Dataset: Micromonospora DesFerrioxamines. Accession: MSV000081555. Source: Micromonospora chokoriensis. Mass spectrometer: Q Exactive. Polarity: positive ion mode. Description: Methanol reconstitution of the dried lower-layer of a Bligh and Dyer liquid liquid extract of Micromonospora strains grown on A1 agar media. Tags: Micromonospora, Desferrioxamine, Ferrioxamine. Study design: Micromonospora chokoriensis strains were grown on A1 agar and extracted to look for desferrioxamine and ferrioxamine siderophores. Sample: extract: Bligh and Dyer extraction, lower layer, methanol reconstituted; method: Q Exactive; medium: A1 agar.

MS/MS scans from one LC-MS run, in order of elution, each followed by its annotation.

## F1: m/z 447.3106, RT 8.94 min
5-25%: [133.1011 [C10H13+], 217.1586 [C15H21O+], 411.2892 [C27H39O3+ (loss of 2 H2O)]]
25-60%: [189.1273 [C13H17O+], 207.1378 [C13H19O2+], 273.1846 [C18H25O2+], 291.1951 [C18H27O3+], 329.2105 [C21H29O3+], 429.3000 [C27H41O4+ (loss of H2O)]]
above 60% of base peak: [151.1117 [C10H15O+]]
ID: Tentative composition C27H43O5+. Estimated probability 0.88.

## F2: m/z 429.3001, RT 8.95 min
5-25%: [133.1011 [C10H13+], 179.1065 [C11H15O2+], 199.1481 [C15H19+], 207.1378 [C13H19O2+], 291.1952 [C18H27O3+], 411.2893 [C27H39O3+ (loss of H2O)]]
25-60%: [151.1117 [C10H15O+], 217.1586 [C15H21O+], 289.1796 [C18H25O3+]]
above 60% of base peak: [429.3003 [precursor]]
ID: Ion formula C27H41O4+; adduct and structure open. Estimated probability 0.98. May be an in-source fragment of F1.

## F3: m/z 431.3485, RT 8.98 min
below 5%: [378.3000 [C23H40NO3+ (loss of 2 H2O + NH3)]]
5-25%: [112.0757 [C6H10NO+], 130.0863 [C6H12NO2+], 336.2892 [C21H38NO2+ (loss of C2H9NO3)], 395.3268 [C23H43N2O3+ (loss of 2 H2O)], 396.3106 [C23H42NO4+ (loss of H2O + NH3)], 414.3429]
25-60%: [70.0652 [C4H8N+], 413.3376 [C23H45N2O4+ (loss of H2O)]]
above 60% of base peak: [431.3483 [precursor]]
ID: Tentative composition C23H47N2O5+. Estimated probability 0.82.

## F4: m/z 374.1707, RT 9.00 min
below 5%: [165.0659 [C8H9N2O2+], 356.1600 [C19H22N3O4+ (loss of H2O)]]
5-25%: [165.1022 [C9H13N2O+], 328.1650 [C18H22N3O3+ (loss of CH2O2)], 330.1439 [C17H20N3O4+ (loss of C2H4O)], 358.1472]
25-60%: [181.0970 [C9H13N2O2+]]
above 60% of base peak: [357.1437 [C19H21N2O5+ (loss of NH3)], 374.1704 [precursor]]
ID: Ion formula C19H24N3O5+; adduct and structure open. Estimated probability 0.98.

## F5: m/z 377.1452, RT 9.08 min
below 5%: [69.0336 [C4H5O+], 99.0441 [C5H7O2+], 243.1122, 244.0912, 336.1524, 337.1592, 359.1348 [C17H19N4O5+ (loss of H2O)]]
25-60%: [243.0877 [C12H11N4O2+]]
above 60% of base peak: [377.1452 [precursor]]
ID: Tentative: Riboflavin (C17H20N4O6, [M+H]+), Cc1cc2nc3c(=O)[nH]c(=O)nc-3n(CC(O)C(O)C(O)CO)c2cc1C, or a close isomer.

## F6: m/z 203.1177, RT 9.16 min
5-25%: [86.0964, 145.0840, 162.0549, 162.0912 [C10H12NO+ (loss of C2H3N)], 186.0913 [C12H12NO+ (loss of NH3)], 203.1180 [precursor]]
above 60% of base peak: [144.0808 [C10H10N+ (loss of C2H5NO)]]
ID: Ion C12H15N2O+, likely [M+H]+ of C12H14N2O; structure open. Estimated probability 0.95.
Chance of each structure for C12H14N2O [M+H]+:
N-Acetyltryptamine, CC(=O)NCCc1c[nH]c2ccccc12: 19%
other: 81%

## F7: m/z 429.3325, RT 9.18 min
below 5%: [151.1117 [C10H15O+], 217.1586 [C15H21O+], 334.2735 [C21H36NO2+ (loss of C2H9NO3)], 394.2953 [C23H40NO4+ (loss of H2O + NH3)]]
5-25%: [70.0652 [C4H8N+], 112.0756 [C6H10NO+], 130.0862 [C6H12NO2+], 352.2839 [C21H38NO3+ (loss of C2H7NO2)], 411.3216 [C23H43N2O4+ (loss of H2O)]]
above 60% of base peak: [429.3322 [precursor]]
ID: Ion C23H45N2O5+, likely [M+H]+ of C23H44N2O5; structure open. Estimated probability 0.84.

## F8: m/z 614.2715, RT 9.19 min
below 5%: [70.0651 [C4H8N+], 86.0964 [C5H12N+], 226.1226, 355.1410, 397.1299 [C21H19F2N4S+], 454.1505 [C23H22F2N5OS+]]
5-25%: [315.0636, 496.1618 [C25H24F2N5O2S+]]
25-60%: [414.1564]
above 60% of base peak: [614.2718 [precursor]]
ID: Best formula C30H37F2N7O3S as [M+H]+; not identified further.

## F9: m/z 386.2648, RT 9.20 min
25-60%: [70.0652 [C4H8N+], 175.1481 [C13H19+], 201.1232 [C9H17N2O3+], 211.1440 [C11H19N2O2+], 285.2534 [C16H33N2O2+], 307.2375 [C18H31N2O2+ (loss of CH5NO3)], 325.2481 [C18H33N2O3+ (loss of CH3NO2)]]
above 60% of base peak: [115.0866 [C5H11N2O+], 159.0764 [C6H11N2O3+], 351.2271 [C19H31N2O4+ (loss of H2O + NH3)]]
ID: Ion formula C19H36N3O5+; adduct and structure open. Estimated probability 0.99.

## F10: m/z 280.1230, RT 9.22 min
5-25%: [262.1119 [C12H16N5S+ (loss of H2O)], 263.1387]
25-60%: [280.1216 [precursor]]
above 60% of base peak: [196.0651 [C7H10N5S+ (loss of C5H8O)]]
ID: Ion C12H18N5OS+, likely [M+H]+ of C12H17N5OS; structure open. Estimated probability 0.94.
Chance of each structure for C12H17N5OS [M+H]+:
CSc1nc(NCC=C(C)CO)c2c(ncn2C)n1: 19%
CSc1nc(NCC=C(C)CO)c2ncn(C)c2n1 (in silico): 6%
CSc1nc(N(C)CC=C(C)CO)c2[nH]cnc2n1 (in silico): 4%
other: 71%

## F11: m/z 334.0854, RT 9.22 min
below 5%: [86.0058 [C3H4NS+]]
5-25%: [143.0274 [C5H7N2OS+], 171.0221, 215.0637 [C12H11N2S+], 217.0278 [C7H9N2O4S+], 334.0851 [precursor]]
25-60%: [203.0637 [C11H11N2S+], 231.0586 [C12H11N2OS+], 316.0747 [C15H14N3O3S+ (loss of H2O)]]
above 60% of base peak: [189.0328]
ID: Ion C15H16N3O4S+, likely [M+H]+ of C15H15N3O4S; structure open. Likely class: Carboxylic acids and derivatives. Estimated probability 0.95.
Chance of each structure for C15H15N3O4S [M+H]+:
O=C(O)CNC(=O)C1CSC(C(O)c2c[nH]c3ccccc23)=N1 (in silico): 23%
other: 77%

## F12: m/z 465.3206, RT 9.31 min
5-25%: [133.1012 [C10H13+], 135.1168 [C10H15+], 147.1168 [C11H15+], 179.1066 [C11H15O2+], 199.1482 [C15H19+], 207.1379 [C13H19O2+], 411.2895 [C27H39O3+ (loss of 3 H2O)], 429.3003 [C27H41O4+ (loss of 2 H2O)]]
25-60%: [151.1117 [C10H15O+]]
above 60% of base peak: [465.3190 [precursor]]
ID: Ion formula C27H45O6+; adduct and structure open. Estimated probability 0.98.

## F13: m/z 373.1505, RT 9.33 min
below 5%: [232.0716 [C11H10N3O3+]]
5-25%: [260.0666 [C12H10N3O4+], 327.1448 [C17H19N4O3+ (loss of CH2O2)], 356.1429, 356.2793, 373.1509 [precursor]]
above 60% of base peak: [355.1394 [C18H19N4O4+ (loss of H2O)]]
ID: Ion C18H21N4O5+, likely [M+H]+ of C18H20N4O5; structure open. Estimated probability 0.91.

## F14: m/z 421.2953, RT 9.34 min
25-60%: [151.1118 [C10H15O+], 173.1326 [C13H17+], 189.1275 [C13H17O+], 245.1538 [C16H21O2+], 321.2145, 385.2739 [C25H37O3+ (loss of 2 H2O)], 403.2843 [C25H39O4+ (loss of H2O)]]
above 60% of base peak: [191.1431 [C13H19O+], 207.1380 [C13H19O2+], 209.1537 [C13H21O2+]]
ID: Ion formula C25H41O5+; adduct and structure open. Estimated probability 0.97.

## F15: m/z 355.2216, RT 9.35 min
25-60%: [84.0444 [C4H6NO+], 125.0962 [C8H13O+], 133.1012 [C10H13+], 173.1326 [C13H17+], 226.1802 [C13H24NO2+], 355.2228 [precursor]]
above 60% of base peak: [129.0659 [C5H9N2O2+], 130.0500 [C5H8NO3+], 147.0765 [C5H11N2O3+], 209.1537 [C13H21O2+]]
ID: Tentative composition C18H31N2O5+. Estimated probability 0.82.

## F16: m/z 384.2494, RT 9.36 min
25-60%: [70.0652 [C4H8N+], 84.0808 [C5H10N+], 113.0708 [C5H9N2O+], 133.1011 [C10H13+], 159.0764 [C6H11N2O3+], 173.1325 [C13H17+], 201.1233 [C9H17N2O3+], 209.1535 [C13H21O2+], 367.2586]
above 60% of base peak: [367.2223 [C19H31N2O5+ (loss of NH3)]]
ID: Ion formula C19H34N3O5+; adduct and structure open. Estimated probability 0.98.

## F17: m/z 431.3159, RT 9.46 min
5-25%: [81.0699 [C6H9+], 109.1012 [C8H13+], 413.3055 [C27H41O3+ (loss of H2O)]]
25-60%: [133.1012 [C10H13+], 179.1067 [C11H15O2+], 201.1638 [C15H21+], 313.2160 [C21H29O2+], 331.2264 [C21H31O3+], 431.3163 [precursor]]
above 60% of base peak: [151.1118 [C10H15O+]]
ID: Ion formula C27H43O4+; adduct and structure open. Estimated probability 0.97.

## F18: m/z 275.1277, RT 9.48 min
5-25%: [131.0856 [C10H11+], 145.1012 [C11H13+], 171.0805 [C12H11O+], 171.1169 [C13H15+], 232.1414, 233.1173 [C14H17O3+ (loss of C2H2O)], 234.1208, 257.1172 [C16H17O3+ (loss of H2O)]]
25-60%: [215.1068 [C14H15O2+ (loss of C2H4O2)]]
above 60% of base peak: [231.1380 [C15H19O2+ (loss of CO2)]]
ID: Ion formula C16H19O4+; adduct and structure open. Estimated probability 0.99.

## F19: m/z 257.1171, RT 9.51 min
5-25%: [104.1070, 123.0441 [C7H7O2+], 129.0699 [C10H9+], 171.0805 [C12H11O+ (loss of C4H6O2)], 193.1013 [C15H13+ (loss of CH2O2 + H2O)], 197.0962 [C14H13O+ (loss of C2H4O2)], 211.1118 [C15H15O+ (loss of CH2O2)], 239.1067 [C16H15O2+ (loss of H2O)]]
25-60%: [215.1068 [C14H15O2+ (loss of C2H2O)]]
above 60% of base peak: [257.1171 [precursor]]
ID: Ion formula C16H17O3+; adduct and structure open. Estimated probability 1.00.

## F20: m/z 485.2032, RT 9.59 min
5-25%: [91.0542 [C7H7+], 307.1284 [C15H19N2O5+], 309.1231 [C18H17N2O3+], 335.1230 [C16H19N2O6+], 381.1804 [C22H25N2O4+], 398.1791, 425.1708 [C23H25N2O6+ (loss of CH4N2O)], 468.1765 [C24H26N3O7+ (loss of NH3)], 485.1996 [precursor]]
above 60% of base peak: [397.1757 [C22H25N2O5+ (loss of C2H4N2O2)]]
ID: Ion formula C24H29N4O7+; adduct and structure open. Estimated probability 0.95.

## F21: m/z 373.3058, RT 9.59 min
below 5%: [116.0705 [C5H10NO2+], 319.2739 [C20H35N2O+ (loss of 3 H2O)]]
5-25%: [70.0652 [C4H8N+], 337.2843 [C20H37N2O2+ (loss of 2 H2O)], 355.2949 [C20H39N2O3+ (loss of H2O)], 373.3056 [precursor]]
above 60% of base peak: [115.0865 [C5H11N2O+]]
ID: Ion C20H41N2O4+, likely [M+H]+ of C20H40N2O4; structure open. Estimated probability 0.98.

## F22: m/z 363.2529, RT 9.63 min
5-25%: [133.1011 [C10H13+], 189.1273 [C13H17O+], 217.1587 [C15H21O+], 227.1429, 345.2419 [C22H33O3+ (loss of H2O)]]
25-60%: [207.1379 [C13H19O2+], 235.1690 [C15H23O2+], 263.1640 [C16H23O3+]]
above 60% of base peak: [151.1117 [C10H15O+], 245.1535 [C16H21O2+]]
ID: Ion formula C22H35O4+; adduct and structure open. Estimated probability 0.99.

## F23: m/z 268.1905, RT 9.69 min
5-25%: [86.0964 [C5H12N+]]
25-60%: [95.0855 [C7H11+], 109.1012 [C8H13+], 136.0618]
above 60% of base peak: [76.0393 [C2H6NO2+], 175.1481 [C13H19+ (loss of C2H7NO3)], 193.1587 [C13H21O+ (loss of C2H5NO2)], 227.1388, 227.1752, 268.1901 [precursor]]
ID: Ion formula C15H26NO3+; adduct and structure open. Estimated probability 1.00.

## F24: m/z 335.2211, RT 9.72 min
5-25%: [99.0439 [C5H7O2+], 121.1010 [C9H13+], 123.0804 [C8H11O+], 179.1064 [C11H15O2+], 207.1378 [C13H19O2+], 299.2001 [C20H27O2+ (loss of 2 H2O)]]
25-60%: [151.1115 [C10H15O+], 317.2107 [C20H29O3+ (loss of H2O)]]
above 60% of base peak: [125.0960 [C8H13O+], 335.2202 [precursor]]
ID: Ion formula C20H31O4+; adduct and structure open. Estimated probability 0.99.

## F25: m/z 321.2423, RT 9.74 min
5-25%: [81.0699 [C6H9+], 107.0856 [C8H11+], 123.1169 [C9H15+], 169.1224 [C10H17O2+]]
25-60%: [109.1013 [C8H13+], 133.1013 [C10H13+], 179.1068 [C11H15O2+], 303.2319 [C20H31O2+ (loss of H2O)]]
above 60% of base peak: [151.1119 [C10H15O+], 321.2423 [precursor]]
ID: Ion formula C20H33O3+; adduct and structure open. Estimated probability 0.99.

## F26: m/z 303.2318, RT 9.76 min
5-25%: [95.0855 [C7H11+], 109.1012 [C8H13+], 133.1012 [C10H13+], 135.1168 [C10H15+], 151.1117 [C10H15O+], 179.1066 [C11H15O2+], 189.1637 [C14H21+], 267.2106 [C20H27+ (loss of 2 H2O)], 285.2211 [C20H29O+ (loss of H2O)]]
above 60% of base peak: [303.2317 [precursor]]
ID: Ion formula C20H31O2+; adduct and structure open. Estimated probability 1.00. Possibly an in-source product of F25.

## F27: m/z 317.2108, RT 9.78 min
5-25%: [123.0804 [C8H11O+], 151.1117 [C10H15O+], 175.1118 [C12H15O+], 179.1066 [C11H15O2+], 189.1273 [C13H17O+], 241.1585 [C17H21O+ (loss of C3H8O2)], 259.1691 [C17H23O2+ (loss of C3H6O)], 281.1897 [C20H25O+ (loss of 2 H2O)]]
25-60%: [299.2003 [C20H27O2+ (loss of H2O)]]
above 60% of base peak: [317.2107 [precursor]]
ID: Ion formula C20H29O3+; adduct and structure open. Estimated probability 1.00. Possibly an in-source product of F24.

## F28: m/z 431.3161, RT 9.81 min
5-25%: [275.2004 [C18H27O2+]]
25-60%: [81.0698 [C6H9+], 95.0855 [C7H11+], 107.0855 [C8H11+], 133.1011 [C10H13+], 313.2157 [C21H29O2+], 331.2258 [C21H31O3+], 395.2947 [C27H39O2+ (loss of 2 H2O)], 413.3052 [C27H41O3+ (loss of H2O)]]
above 60% of base peak: [151.1116 [C10H15O+]]
ID: Ion formula C27H43O4+; adduct and structure open. Estimated probability 0.97.

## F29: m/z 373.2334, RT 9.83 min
5-25%: [86.0964 [C5H12N+], 102.0913 [C5H12NO+], 119.1179 [C5H15N2O+], 237.1961 [C14H25N2O+], 356.2256]
25-60%: [84.0808 [C5H10N+], 255.2066 [C14H27N2O2+]]
above 60% of base peak: [201.1233 [C9H17N2O3+], 273.2171 [C14H29N2O3+], 355.2220 [C18H31N2O5+ (loss of H2O)]]
ID: Ion formula C18H33N2O6+; adduct and structure open. Estimated probability 0.96.

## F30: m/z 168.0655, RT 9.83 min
below 5%: [70.0655 [C4H8N+ (loss of C4H2O3)], 107.0855, 122.0599 [C7H8NO+ (loss of CH2O2)], 126.0549 [C6H8NO2+ (loss of C2H2O)], 128.0705, 149.1324]
5-25%: [127.0389 [C6H7O3+ (loss of C2H3N)], 127.0501, 150.0549 [C8H8NO2+ (loss of H2O)]]
above 60% of base peak: [168.0654 [precursor]]
ID: Ion formula C8H10NO3+; adduct and structure open. Estimated probability 0.99.

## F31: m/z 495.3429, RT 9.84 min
5-25%: [102.0913 [C5H12NO+], 184.0968 [C9H14NO3+], 277.2160 [C18H29O2+], 377.3159 [C23H41N2O2+], 396.3298, 495.3412 [precursor]]
above 60% of base peak: [84.0807 [C5H10N+], 201.1232 [C9H17N2O3+], 395.3265 [C23H43N2O3+], 477.3326 [C27H45N2O5+ (loss of H2O)]]
ID: Tentative composition C27H47N2O6+. Estimated probability 0.78.

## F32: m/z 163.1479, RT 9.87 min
5-25%: [81.0699 [C6H9+ (loss of C6H10)], 93.0699 [C7H9+ (loss of C5H10)], 95.0855 [C7H11+ (loss of C5H8)], 105.0335, 107.0855 [C8H11+ (loss of C4H8)], 122.0600, 123.0553, 135.1168 [C10H15+ (loss of C2H4)]]
25-60%: [121.1012 [C9H13+ (loss of C3H6)]]
above 60% of base peak: [163.1480 [precursor]]
ID: Ion formula C12H19+; adduct and structure open. Estimated probability 1.00.

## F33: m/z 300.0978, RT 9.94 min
below 5%: [145.1336, 214.0693]
5-25%: [185.0710 [C11H9N2O+], 255.0959, 268.2633, 282.0872 [C15H12N3O3+ (loss of H2O)]]
above 60% of base peak: [213.0658 [C12H9N2O2+ (loss of C3H5NO2)], 254.0923 [C14H12N3O2+ (loss of CH2O2)], 300.0977 [precursor]]
ID: Ion C15H14N3O4+, likely [M+H]+ of C15H13N3O4; structure open. Estimated probability 0.96.
Chance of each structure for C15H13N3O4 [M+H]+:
O=C(NC(CO)C(=O)O)c1cc2c(cn1)[nH]c1ccccc12 (in silico): 20%
other: 80%

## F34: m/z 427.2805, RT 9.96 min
5-25%: [102.0913 [C5H12NO+], 119.1180 [C5H15N2O+], 309.2538 [C18H33N2O2+], 328.2671, 410.2735, 427.2816 [precursor]]
25-60%: [84.0808 [C5H10N+], 201.1234 [C9H17N2O3+]]
above 60% of base peak: [327.2637 [C18H35N2O3+], 409.2698 [C22H37N2O5+ (loss of H2O)]]
ID: Tentative composition C22H39N2O6+. Estimated probability 0.88.

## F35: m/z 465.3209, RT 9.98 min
5-25%: [109.1012 [C8H13+], 135.1169 [C10H15+]]
25-60%: [133.1012 [C10H13+], 179.1066 [C11H15O2+], 199.1481 [C15H19+], 207.1379 [C13H19O2+], 411.2897 [C27H39O3+ (loss of 3 H2O)], 429.3005 [C27H41O4+ (loss of 2 H2O)], 465.3190 [precursor]]
above 60% of base peak: [151.1118 [C10H15O+]]
ID: Ion formula C27H45O6+; adduct and structure open. Estimated probability 0.98.

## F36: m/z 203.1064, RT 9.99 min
below 5%: [117.0698 [C9H9+ (loss of C4H6O2)], 133.1011 [C10H13+ (loss of C3H2O2)], 143.0856 [C11H11+ (loss of C2H4O2)], 147.1167 [C11H15+ (loss of C2O2)], 157.1011 [C12H13+ (loss of CH2O2)], 161.0960 [C11H13O+ (loss of C2H2O)], 162.0550, 185.0960 [C13H13O+ (loss of H2O)]]
5-25%: [145.0647 [C10H9O+ (loss of C3H6O)]]
above 60% of base peak: [203.1065 [precursor]]
ID: Ion formula C13H15O2+; adduct and structure open. Estimated probability 0.98.

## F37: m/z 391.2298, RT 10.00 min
below 5%: [253.1408]
25-60%: [283.1512]
above 60% of base peak: [177.0883 [C7H9N6+], 207.0988 [C8H11N6O+]]
ID: C15H30N6O6, seen as [M+H]+. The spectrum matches Hexa(methoxymethyl)melamine, COCN(COC)c1nc(N(COC)COC)nc(N(COC)COC)n1 (MSI level 2).

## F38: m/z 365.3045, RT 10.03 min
25-60%: [95.0855 [C7H11+], 107.0855 [C8H11+], 153.1273 [C10H17O+], 167.1430 [C11H19O+], 175.1481 [C13H19+], 211.1691 [C13H23O2+], 347.2939 [C23H39O2+ (loss of H2O)]]
above 60% of base peak: [109.1012 [C8H13+], 149.1324 [C11H17+], 193.1586 [C13H21O+]]
ID: Ion formula C23H41O3+; adduct and structure open. Estimated probability 0.99.
